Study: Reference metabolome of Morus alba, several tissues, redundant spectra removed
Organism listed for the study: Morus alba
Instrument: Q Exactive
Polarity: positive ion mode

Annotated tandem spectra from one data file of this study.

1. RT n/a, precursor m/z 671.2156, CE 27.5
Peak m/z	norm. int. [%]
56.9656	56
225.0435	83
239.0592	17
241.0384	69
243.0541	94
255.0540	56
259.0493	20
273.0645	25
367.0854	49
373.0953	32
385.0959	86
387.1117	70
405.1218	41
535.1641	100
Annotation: No annotation.

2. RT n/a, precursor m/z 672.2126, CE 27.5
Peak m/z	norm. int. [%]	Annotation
53.0394	3
69.0342	14	C4H5O+
81.0341	11	C5H5O+
85.0290	37	C4H5O2+
87.0082	17	C3H3O3+
91.0548	100	C7H7+
97.0288	15	C5H5O2+
99.0444	5	C5H7O2+
105.0186	23	C3H5O4+
109.0287	14	C6H5O2+
127.0391	27	C6H7O3+
145.0497	12	C6H9O4+
159.0287	4	C6H7O5+
231.0498	7	C9H11O7+
Annotation: C29H38NO17+; most likely C29H34O17 as [M+NH4]+. No structure assigned. Class: Organooxygen compounds.

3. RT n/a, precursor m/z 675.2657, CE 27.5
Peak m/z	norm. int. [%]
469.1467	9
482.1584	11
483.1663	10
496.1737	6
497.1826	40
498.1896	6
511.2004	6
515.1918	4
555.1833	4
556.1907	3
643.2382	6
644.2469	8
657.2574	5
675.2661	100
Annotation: No confident match or formula.

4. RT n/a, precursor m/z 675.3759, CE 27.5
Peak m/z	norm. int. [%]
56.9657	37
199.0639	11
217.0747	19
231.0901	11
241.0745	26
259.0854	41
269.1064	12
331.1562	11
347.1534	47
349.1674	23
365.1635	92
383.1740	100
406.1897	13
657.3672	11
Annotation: Unassigned.

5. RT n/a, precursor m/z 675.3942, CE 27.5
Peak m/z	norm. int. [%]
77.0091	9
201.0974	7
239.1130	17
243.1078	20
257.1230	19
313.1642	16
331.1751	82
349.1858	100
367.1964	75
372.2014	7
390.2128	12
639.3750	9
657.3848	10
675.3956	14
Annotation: Unknown.

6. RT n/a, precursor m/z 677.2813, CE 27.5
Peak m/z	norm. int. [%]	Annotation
81.0341	12	C5H5O+
108.0811	68	C7H10N+
136.0758	100	C8H10NO+
164.0706	14	C9H10NO2+
267.1126	15	C16H15N2O2+
297.1229	13	C17H17N2O3+
313.1180	50	C17H17N2O4+
341.1130	46	C18H17N2O5+
373.1396	57	C19H21N2O6+
480.1762	15	C25H26N3O7+ (loss of C10H15NO3)
482.1919	22	C25H28N3O7+ (loss of C10H13NO3)
617.2605	20	C33H37N4O8+ (loss of C2H4O2)
645.2549	32	C34H37N4O9+ (loss of CH4O)
677.2782	18	precursor
Annotation: C35H41N4O10+; most likely C35H40N4O10 as [M+H]+. No structure assigned.

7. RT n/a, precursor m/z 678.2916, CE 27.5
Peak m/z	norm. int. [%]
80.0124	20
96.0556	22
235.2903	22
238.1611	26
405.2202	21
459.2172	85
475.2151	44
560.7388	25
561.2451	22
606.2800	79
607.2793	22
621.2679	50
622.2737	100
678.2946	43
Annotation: Unassigned.

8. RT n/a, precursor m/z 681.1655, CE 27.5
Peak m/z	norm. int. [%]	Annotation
69.0343	4
71.0499	9	C4H7O+
81.0341	5	C5H5O+
85.0290	18	C4H5O2+
97.0288	4
109.0287	5	C6H5O2+
127.0390	6	C6H7O3+
259.1077	22
287.0548	100	C15H11O6+
288.0585	3
301.1182	17
319.1287	23
337.1394	5
Annotation: The ion is C30H33O18+. Class: Flavonoids.

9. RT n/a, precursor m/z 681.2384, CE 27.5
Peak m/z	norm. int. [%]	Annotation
161.0235	8	C9H5O3+
161.0596	4
167.0340	4
203.0703	100	C12H11O3+
221.0809	6	C12H13O4+
259.1079	12
301.1181	10
319.1289	15
339.1230	19	C20H19O5+
501.1762	4
Annotation: C32H41O16+; most likely C32H40O16 as [M+H]+. No structure assigned.

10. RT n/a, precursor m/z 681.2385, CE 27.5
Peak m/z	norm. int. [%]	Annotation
161.0234	7	C9H5O3+
185.0596	4	C12H9O2+
203.0702	100	C12H11O3+
339.1224	18	C20H19O5+
501.1752	6	C26H29O10+ (loss of C6H12O6)
Annotation: C32H41O16+; most likely C32H40O16 as [M+H]+. No structure assigned.

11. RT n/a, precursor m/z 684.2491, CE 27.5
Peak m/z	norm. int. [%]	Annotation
81.0342	18	C5H5O+
85.0290	18	C4H5O2+
127.0391	17	C6H7O3+
145.0647	33	C10H9O+
167.0702	44	C9H11O3+
173.0598	48	C11H9O2+
190.0623	31	C11H10O3+•
205.0859	100	C12H13O3+
217.0859	34	C13H13O3+
235.0960	25	C13H15O4+
265.1073	36	C14H17O5+
330.1111	12	C18H18O6+•
383.1482	17
401.1601	15	C22H25O7+
Annotation: C31H42NO16+; most likely C31H38O16 as [M+NH4]+. No structure assigned.
Structure candidates for C31H38O16 [M+NH4]+, most likely first: COc1cc(C2OCC3C(c4cc(OC)c(OC5OC(COC(=O)CC(=O)O)C(O)C(O)C5O)c(OC)c4)OCC23)cc(OC)c1O (in silico), p=21% | something else, p=79%

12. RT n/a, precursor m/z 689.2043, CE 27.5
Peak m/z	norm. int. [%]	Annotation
167.0699	1
227.0522	1
271.0415	5
425.1204	1
440.1447	2
441.1525	9	C22H26NaO8+
603.2028	7
645.2147	39	C30H38NaO14+ (loss of CO2)
689.2047	100	precursor
Annotation: C31H38NaO16+; most likely C31H38O16 as [M+Na]+. No structure assigned.
